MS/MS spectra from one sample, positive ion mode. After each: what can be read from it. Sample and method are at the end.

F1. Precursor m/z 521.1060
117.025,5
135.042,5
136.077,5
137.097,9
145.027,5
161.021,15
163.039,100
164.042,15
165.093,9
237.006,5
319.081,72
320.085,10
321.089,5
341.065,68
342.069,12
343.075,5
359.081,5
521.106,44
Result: Ion C25H22NaO11+, likely [M+Na]+ of C25H22O11; structure open. Likely class: Cinnamic acids and derivatives. RT 283 s.
Candidates for C25H22O11 [M+Na]+, with the chance of each: O=C(C=Cc1ccc(O)c(O)c1)OC1C=C(C(=O)O)CC(OC(=O)C=Cc2ccc(O)c(O)c2)C1O: 0.21 | 3,4-Dicaffeoyl-1,5-quinolactone, O=C(C=Cc1ccc(O)c(O)c1)OC1CC2(O)CC(OC2=O)C1OC(=O)C=Cc1ccc(O)c(O)c1: 0.05 | O=C(C=Cc1ccc(O)c(O)c1)OC1CC(C(=O)O)=CC(O)C1OC(=O)C=Cc1ccc(O)c(O)c1 (in silico): 0.05 | O=C(C=Cc1ccc(O)c(O)c1)OC1C=CC(O)(C(=O)O)CC1OC(=O)C=Cc1ccc(O)c(O)c1: 0.04 | other: 0.65
Fragment ions: 135.042 C6H8NaO2+ | 145.027 C7H6NaO2+ | 161.021 C7H6NaO3+ | 319.081 C16H15O7+ | 321.089 C21H14NaO2+ | 521.106 C25H22NaO11+ precursor

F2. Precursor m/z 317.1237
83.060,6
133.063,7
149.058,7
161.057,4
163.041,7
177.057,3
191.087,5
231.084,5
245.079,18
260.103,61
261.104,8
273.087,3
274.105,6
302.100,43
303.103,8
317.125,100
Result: Ion C15H17N4O4+, likely [M+H]+ of C15H16N4O4; structure open. RT 254 s.
Candidates for C15H16N4O4 [M+H]+, with the chance of each: COc1cc(-c2nc3c(c(=O)n(C)c(=O)n3C)n2C)ccc1O (in silico): 0.14 | 8-(3,5-dimethoxyphenyl)-1,3-dimethyl-7H-purine-2,6-dione, COc1cc(OC)cc(-c2nc3c([nH]2)c(=O)n(C)c(=O)n3C)c1: 0.05 | 8-(2,4-dimethoxyphenyl)-1,3-dimethyl-7H-purine-2,6-dione, COc1ccc(-c2nc3c([nH]2)c(=O)n(C)c(=O)n3C)c(OC)c1: 0.05 | other: 0.76
Fragment ions: 83.060 C4H7N2+ | 133.063 C7H7N3+• | 149.058 C7H7N3O+• | 161.057 C5H9N2O4+ | 245.079 C12H11N3O3+• | 260.103 C13H14N3O3+ (loss of C2H3NO) | 273.087 C14H13N2O4+ (loss of CH4N2) | 302.100 C14H14N4O4+• | 317.125 C15H17N4O4+ precursor

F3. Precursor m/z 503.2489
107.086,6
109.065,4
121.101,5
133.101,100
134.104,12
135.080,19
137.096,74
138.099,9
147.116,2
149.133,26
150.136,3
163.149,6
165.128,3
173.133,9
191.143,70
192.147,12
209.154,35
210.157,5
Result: Composition C24H39O11+; not identified further. Likely class: Fatty Acyls. RT 232 s.
Fragment ions: 107.086 C8H11+ | 121.101 C9H13+ | 133.101 C10H13+ | 135.080 C9H11O+ | 137.096 C9H13O+ | 149.133 C11H17+ | 163.149 C12H19+ | 173.133 C13H17+ | 191.143 C13H19O+ | 209.154 C13H21O2+

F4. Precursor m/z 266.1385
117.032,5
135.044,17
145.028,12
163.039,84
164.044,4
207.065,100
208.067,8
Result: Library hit: Caffeoylcholine; C14H20NO4; [M]+; C[N+](C)(C)CCOC(=O)C=Cc1ccc(O)c(O)c1. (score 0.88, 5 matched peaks). RT 64 s.
Fragment ions: 135.044 C8H7O2+ from *C=Cc1ccc(O)c(O)c1 | 145.028 C9H5O2+ | 207.065 C11H11O4+ from *CCOC(=O)C=Cc1ccc(O)c(O)c1

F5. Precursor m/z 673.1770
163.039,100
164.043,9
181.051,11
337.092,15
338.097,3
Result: Composition C32H33O16+; not identified further. RT 205 s.
Fragment ions: 337.092 C16H17O8+

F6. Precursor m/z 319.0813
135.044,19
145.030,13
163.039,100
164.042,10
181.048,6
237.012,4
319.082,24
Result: Composition C16H15O7+; not identified further. Likely class: Cinnamic acids and derivatives. RT 283 s.
Fragment ions: 135.044 C8H7O2+ | 319.082 C16H15O7+ precursor

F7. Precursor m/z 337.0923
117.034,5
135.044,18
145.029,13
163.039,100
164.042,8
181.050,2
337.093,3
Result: Composition C16H17O8+; not identified further. Likely class: Cinnamic acids and derivatives. RT 204 s.
Fragment ions: 117.034 C8H5O+ | 135.044 C8H7O2+ | 145.029 C9H5O2+ | 337.093 C16H17O8+ precursor

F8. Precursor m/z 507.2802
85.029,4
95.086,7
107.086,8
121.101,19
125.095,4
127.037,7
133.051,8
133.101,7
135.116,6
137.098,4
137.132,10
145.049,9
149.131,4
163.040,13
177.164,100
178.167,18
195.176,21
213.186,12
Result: Composition C24H43O11+; not identified further. RT 231 s.
Fragment ions: 85.029 C4H5O2+ | 95.086 C7H11+ | 107.086 C8H11+ | 121.101 C9H13+ | 125.095 C8H13O+ | 133.101 C10H13+ | 135.116 C10H15+ | 137.132 C10H17+ | 145.049 C6H9O4+ | 177.164 C13H21+ | 213.186 C13H25O2+

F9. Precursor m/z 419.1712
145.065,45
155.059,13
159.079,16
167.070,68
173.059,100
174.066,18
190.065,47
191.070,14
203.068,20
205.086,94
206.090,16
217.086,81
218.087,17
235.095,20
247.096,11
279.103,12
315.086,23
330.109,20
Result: Level 3: C22H26O8 | [M+H]+ | syringaresinol or isomer | COc1cc(C2OCC3C(c4cc(OC)c(O)c(OC)c4)OCC23)cc(OC)c1O. RT 279 s.
Fragment ions: 145.065 C10H9O+ | 167.070 C9H11O3+ | 173.059 C11H9O2+ | 205.086 C12H13O3+ | 217.086 C13H13O3+ | 315.086 C17H15O6+ | 330.109 C18H18O6+•

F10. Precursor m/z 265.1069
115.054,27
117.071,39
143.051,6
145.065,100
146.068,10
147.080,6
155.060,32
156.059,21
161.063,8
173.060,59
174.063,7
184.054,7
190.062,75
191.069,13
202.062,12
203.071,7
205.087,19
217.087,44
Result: Composition C14H17O5+; not identified further. RT 278 s.
Candidates, with the chance of each: COC(=O)C=CC=Cc1cc(OC)c(O)c(OC)c1 as [M+H]+: 0.06 | COc1cc(C2OCC3C(O)OCC23)cc(OC)c1O as [M+H-H2O]+: 0.05 | other: 0.89
Fragment ions: 115.054 C9H7+ | 117.071 C9H9+ | 145.065 C10H9O+ | 147.080 C10H11O+ | 173.060 C11H9O2+ (loss of C3H8O3) | 190.062 C11H10O3+• | 202.062 C12H10O3+• | 203.071 C12H11O3+ (loss of C2H6O2) | 217.087 C13H13O3+ (loss of CH4O2)

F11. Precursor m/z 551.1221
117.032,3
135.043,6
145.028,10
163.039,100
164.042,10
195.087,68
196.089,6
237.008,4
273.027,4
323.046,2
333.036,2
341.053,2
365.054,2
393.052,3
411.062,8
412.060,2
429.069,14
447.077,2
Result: Unknown. RT 59 s.

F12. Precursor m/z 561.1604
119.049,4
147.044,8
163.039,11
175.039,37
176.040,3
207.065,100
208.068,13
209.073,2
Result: Composition C27H29O13+; not identified further. RT 261 s.
Fragment ions: 119.049 C8H7O+ | 147.044 C9H7O2+ | 175.039 C10H7O3+ | 207.065 C11H11O4+

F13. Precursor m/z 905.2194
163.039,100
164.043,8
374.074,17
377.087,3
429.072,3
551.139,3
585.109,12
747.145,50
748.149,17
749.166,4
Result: Not annotated. RT 145 s.

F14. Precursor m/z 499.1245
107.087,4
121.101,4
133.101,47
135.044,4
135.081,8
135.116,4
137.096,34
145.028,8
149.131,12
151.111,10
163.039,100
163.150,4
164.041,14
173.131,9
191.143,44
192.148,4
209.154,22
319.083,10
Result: Composition C25H23O11+; not identified further. RT 236 s.
Candidates, with the chance of each: 1,4-Dicaffeoylquinic acid, O=C(C=Cc1ccc(O)c(O)c1)OC1C(O)CC(OC(=O)C=Cc2ccc(O)c(O)c2)(C(=O)O)CC1O as [M+H-H2O]+: 0.11 | Isochlorogenic acid A, O=C(C=Cc1ccc(O)c(O)c1)OC1CC(O)(C(=O)O)CC(OC(=O)C=Cc2ccc(O)c(O)c2)C1O as [M+H-H2O]+: 0.09 | Cynarin, O=C(C=Cc1ccc(O)c(O)c1)OC1CC(OC(=O)C=Cc2ccc(O)c(O)c2)(C(=O)O)CC(O)C1O as [M+H-H2O]+: 0.06 | 3,4-di-O-caffeoylquinic acid, O=C(C=Cc1ccc(O)c(O)c1)OC1CC(O)(C(=O)O)CC(O)C1OC(=O)C=Cc1ccc(O)c(O)c1 as [M+H-H2O]+: 0.06 | 3,4-Dicaffeoyl-1,5-quinolactone, O=C(C=Cc1ccc(O)c(O)c1)OC1CC2(O)CC(OC2=O)C1OC(=O)C=Cc1ccc(O)c(O)c1 as [M+H]+: 0.06 | other: 0.62
Fragment ions: 133.101 C10H13+ | 135.044 C8H7O2+ | 135.081 C9H11O+ | 137.096 C9H13O+ | 145.028 C9H5O2+ | 151.111 C10H15O+ | 319.083 C16H15O7+

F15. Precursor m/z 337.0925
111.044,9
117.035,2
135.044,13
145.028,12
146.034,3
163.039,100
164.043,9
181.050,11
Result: Ion C16H17O8+, likely [M+H]+ of C16H16O8; structure open. Likely class: Cinnamic acids and derivatives. RT 167 s.
Candidates for C16H16O8 [M+H]+, with the chance of each: Dactylifric acid, O=C(C=Cc1ccc(O)c(O)c1)OC1C=C(C(=O)O)CC(O)C1O: 0.14 | 3-Caffeoylquinic acid lactone, O=C(C=Cc1ccc(O)c(O)c1)OC1CC2(O)CC(OC2=O)C1O: 0.09 | 4-o-caffeoylshikimic acid, O=C(C=Cc1ccc(O)c(O)c1)OC1C(O)C=C(C(=O)O)CC1O: 0.07 | O=C(C=Cc1ccc(O)c(O)c1)OC12CC(O)C(O)C(C1)OC2=O: 0.05 | other: 0.65
Fragment ions: 111.044 C6H7O2+ | 135.044 C8H7O2+ | 145.028 C9H5O2+ | 181.050 C9H9O4+

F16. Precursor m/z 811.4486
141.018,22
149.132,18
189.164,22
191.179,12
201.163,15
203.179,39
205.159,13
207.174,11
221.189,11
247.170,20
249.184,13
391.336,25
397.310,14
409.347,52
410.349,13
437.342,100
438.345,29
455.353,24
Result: Ion C42H67O15+, likely [M+H]+ of C42H66O15; structure open. Likely class: Prenol lipids. RT 302 s.
Fragment ions: 141.018 C6H5O4+ | 149.132 C11H17+ | 189.164 C14H21+ | 191.179 C14H23+ | 201.163 C15H21+ | 203.179 C15H23+ | 205.159 C14H21O+ | 207.174 C14H23O+ | 221.189 C15H25O+ | 247.170 C16H23O2+ | 249.184 C16H25O2+ | 391.336 C29H43+ | 397.310 C27H41O2+ | 409.347 C29H45O+ | 437.342 C30H45O2+ | 455.353 C30H47O3+

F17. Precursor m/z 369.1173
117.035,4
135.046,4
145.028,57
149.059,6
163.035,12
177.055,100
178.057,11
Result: [M+H]+ of C17H20O9: 3-O-Feruloylquinic acid, COc1cc(C=CC(=O)OC2CC(O)(C(=O)O)CC(O)C2O)ccc1O, or an isomer much like it. RT 145 s.
Candidates for C17H20O9 [M+H]+, with the chance of each: 3-O-Feruloylquinic acid, COc1cc(C=CC(=O)OC2CC(O)(C(=O)O)CC(O)C2O)ccc1O: 0.35 | COc1ccc(C=CC(=O)OC2CC(O)(C(=O)O)CC(O)C2O)cc1O: 0.08 | 4-Feruloylquinic acid, COc1cc(C=CC(=O)OC2C(O)CC(O)(C(=O)O)CC2O)ccc1O: 0.04 | other: 0.53
Fragment ions: 145.028 C9H5O2+ | 149.059 C9H9O2+ | 177.055 C10H9O3+

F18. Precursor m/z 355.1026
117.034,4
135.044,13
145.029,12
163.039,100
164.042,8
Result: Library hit: Chlorogenic Acid; C16H18O9; [M+H]+; O=C(C=Cc1ccc(O)c(O)c1)OC1CC(O)(C(=O)O)CC(O)C1O. Could also be Cryptochlorogenic acid (O=C(C=Cc1ccc(O)c(O)c1)OC1C(O)CC(O)(C(=O)O)CC1O). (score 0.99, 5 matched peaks). RT 130 s.
Fragment ions: 117.034 C8H5O+ | 135.044 C8H7O2+ | 145.029 C9H5O2+

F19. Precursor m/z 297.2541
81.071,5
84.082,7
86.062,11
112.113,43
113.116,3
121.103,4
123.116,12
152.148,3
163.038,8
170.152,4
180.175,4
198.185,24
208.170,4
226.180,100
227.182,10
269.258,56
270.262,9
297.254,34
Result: Composition C17H33N2O2+; not identified further. RT 220 s.
Fragment ions: 81.071 C6H9+ | 84.082 C5H10N+ | 112.113 C7H14N+ | 180.175 C12H22N+ | 198.185 C12H24NO+ (loss of C5H9NO) | 226.180 C13H24NO2+ (loss of C4H9N) | 297.254 C17H33N2O2+ precursor

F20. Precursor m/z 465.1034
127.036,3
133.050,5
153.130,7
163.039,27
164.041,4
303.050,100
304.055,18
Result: Composition C21H21O12+; not identified further. RT 226 s.
Fragment ions: 133.050 C5H9O4+ | 303.050 C15H11O7+

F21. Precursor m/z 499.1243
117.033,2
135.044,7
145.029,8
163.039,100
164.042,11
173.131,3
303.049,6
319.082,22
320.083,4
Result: Putatively Isochlorogenic acid A (C25H24O12, [M+H-H2O]+): O=C(C=Cc1ccc(O)c(O)c1)OC1CC(O)(C(=O)O)CC(OC(=O)C=Cc2ccc(O)c(O)c2)C1O The isomer Cynarin (O=C(C=Cc1ccc(O)c(O)c1)OC1CC(OC(=O)C=Cc2ccc(O)c(O)c2)(C(=O)O)CC(O)C1O) fits about as well. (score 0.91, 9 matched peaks). RT 284 s.
Fragment ions: 117.033 C8H5O+ | 135.044 C8H7O2+ | 145.029 C9H5O2+ | 319.082 C16H15O7+

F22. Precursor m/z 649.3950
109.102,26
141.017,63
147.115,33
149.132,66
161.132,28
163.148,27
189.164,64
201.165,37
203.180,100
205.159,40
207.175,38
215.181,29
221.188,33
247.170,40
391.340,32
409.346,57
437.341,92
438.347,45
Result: [M+H]+ of C36H56O10: CC1(C)CCC2(C(=O)O)CCC3(C)C(=CCC4C5(C)CCC(OC6OC(C(=O)O)C(O)C(O)C6O)C(C)(CO)C5CCC43C)C2C1, or an isomer much like it. Likely class: Prenol lipids. RT 303 s.
Candidates for C36H56O10 [M+H]+, with the chance of each: CC1(C)CCC2(C(=O)O)CCC3(C)C(=CCC4C5(C)CCC(OC6OC(C(=O)O)C(O)C(O)C6O)C(C)(CO)C5CCC43C)C2C1: 0.24 | other: 0.76
Fragment ions: 109.102 C8H13+ | 141.017 C6H5O4+ | 149.132 C11H17+ | 161.132 C12H17+ | 163.148 C12H19+ | 189.164 C14H21+ | 201.165 C15H21+ | 203.180 C15H23+ | 205.159 C14H21O+ | 207.175 C14H23O+ | 215.181 C16H23+ | 247.170 C16H23O2+ | 409.346 C29H45O+ | 437.341 C30H45O2+

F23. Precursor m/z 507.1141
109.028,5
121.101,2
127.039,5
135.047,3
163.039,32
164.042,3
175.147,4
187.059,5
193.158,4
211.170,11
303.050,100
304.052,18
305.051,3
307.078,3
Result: Formula C23H22O13, ion [M+H]+. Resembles Quercetin-3-O-glucosyl-6''-acetate (CC(=O)OCC1OC(Oc2c(-c3ccc(O)c(O)c3)oc3cc(O)cc(O)c3c2=O)C(O)C(O)C1O) but not peak for peak; possibly an isomer. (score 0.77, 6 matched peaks). RT 245 s.
Fragment ions: 109.028 C6H5O2+ | 127.039 C6H7O3+ | 187.059 C8H11O5+ | 303.050 C15H11O7+ | 305.051 C11H13O10+

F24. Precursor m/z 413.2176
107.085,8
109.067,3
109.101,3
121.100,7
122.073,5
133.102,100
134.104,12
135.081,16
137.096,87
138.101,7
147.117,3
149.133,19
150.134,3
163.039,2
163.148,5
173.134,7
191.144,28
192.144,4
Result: Ion C21H33O8+, likely [M+H]+ of C21H32O8; structure open. RT 269 s.
Candidates for C21H32O8 [M+H]+, with the chance of each: CC(=O)OCC1OC(OC(C)C=CC2C(C)=CC(=O)CC2(C)C)C(O)C(O)C1O: 0.22 | other: 0.78
Fragment ions: 107.085 C8H11+ | 133.102 C10H13+ | 135.081 C9H11O+ | 137.096 C9H13O+ | 149.133 C11H17+ | 163.148 C12H19+ | 191.144 C13H19O+

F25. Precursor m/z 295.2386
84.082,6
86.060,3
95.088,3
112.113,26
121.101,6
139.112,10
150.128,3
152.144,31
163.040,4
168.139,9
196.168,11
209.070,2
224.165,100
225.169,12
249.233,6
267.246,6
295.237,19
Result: Ion C17H31N2O2+, likely [M+H]+ of C17H30N2O2; structure open. RT 211 s.
Fragment ions: 84.082 C5H10N+ | 112.113 C7H14N+ | 121.101 C9H13+ | 139.112 C9H15O+ | 152.144 C10H18N+ | 168.139 C10H18NO+ | 224.165 C13H22NO2+ (loss of C4H9N) | 249.233 C16H29N2+ (loss of CH2O2) | 295.237 C17H31N2O2+ precursor

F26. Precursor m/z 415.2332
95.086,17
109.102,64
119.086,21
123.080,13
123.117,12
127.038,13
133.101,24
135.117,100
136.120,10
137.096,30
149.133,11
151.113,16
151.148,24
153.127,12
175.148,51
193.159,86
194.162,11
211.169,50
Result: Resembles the [M+H]+ spectrum of a known compound (CC1=C(CCC(C)OC2OC(CO)C(O)C(O)C2O)C(C)(C)CC(=O)C1, m/z 373.2221); the precursor differs by +C2H2O. Formula C21H34O8, [M+H]+. RT 274 s.
Fragment ions: 95.086 C7H11+ | 109.102 C8H13+ | 119.086 C9H11+ | 123.080 C8H11O+ | 123.117 C9H15+ | 127.038 C6H7O3+ | 133.101 C10H13+ | 135.117 C10H15+ | 137.096 C9H13O+ | 149.133 C11H17+ | 151.148 C11H19+ | 153.127 C10H17O+ | 175.148 C13H19+ | 193.159 C13H21O+ | 211.169 C13H23O2+

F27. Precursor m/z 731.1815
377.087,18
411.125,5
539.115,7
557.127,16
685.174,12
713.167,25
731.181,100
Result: Composition C32H36NaO18+; not identified further. RT 103 s.
Fragment ions: 377.087 C18H17O9+ | 411.125 C17H24NaO10+ | 539.115 C25H24NaO12+ | 685.174 C31H34NaO16+ (loss of CH2O2) | 713.167 C32H34NaO17+ (loss of H2O) | 731.181 C32H36NaO18+ precursor

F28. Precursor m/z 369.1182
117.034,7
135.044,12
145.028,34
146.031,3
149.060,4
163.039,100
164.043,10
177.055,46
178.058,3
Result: [M+H]+ of C17H20O9: 3-O-Feruloylquinic acid, COc1cc(C=CC(=O)OC2CC(O)(C(=O)O)CC(O)C2O)ccc1O, or an isomer much like it. RT 206 s.
Candidates for C17H20O9 [M+H]+, with the chance of each: 3-O-Feruloylquinic acid, COc1cc(C=CC(=O)OC2CC(O)(C(=O)O)CC(O)C2O)ccc1O: 0.41 | COc1ccc(C=CC(=O)OC2CC(O)(C(=O)O)CC(O)C2O)cc1O: 0.08 | 4-Feruloylquinic acid, COc1cc(C=CC(=O)OC2C(O)CC(O)(C(=O)O)CC2O)ccc1O: 0.04 | other: 0.47
Fragment ions: 117.034 C8H5O+ | 135.044 C8H7O2+ | 145.028 C9H5O2+ | 149.060 C9H9O2+ | 177.055 C10H9O3+

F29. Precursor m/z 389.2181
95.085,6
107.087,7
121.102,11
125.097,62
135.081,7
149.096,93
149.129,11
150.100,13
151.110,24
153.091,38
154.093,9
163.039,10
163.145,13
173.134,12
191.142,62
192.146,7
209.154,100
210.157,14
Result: Ion formula probably C19H33O8+. Another ion of the same compound would help confirm this. RT 195 s.
Fragment ions: 95.085 C7H11+ | 121.102 C9H13+ | 125.097 C8H13O+ | 135.081 C9H11O+ | 149.096 C10H13O+ | 153.091 C9H13O2+ | 209.154 C13H21O2+

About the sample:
Source given for the study: food metagenome
Acquired on: maXis
Extract: ethanol-water (19:1)
Method: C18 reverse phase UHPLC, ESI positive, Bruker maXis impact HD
Food category: food_source_plant
Material: Tea_leaf_unsweetened
Setting: solid material, frozen
Dataset: GFOP - Food - Beverage - Data set 1
Accession: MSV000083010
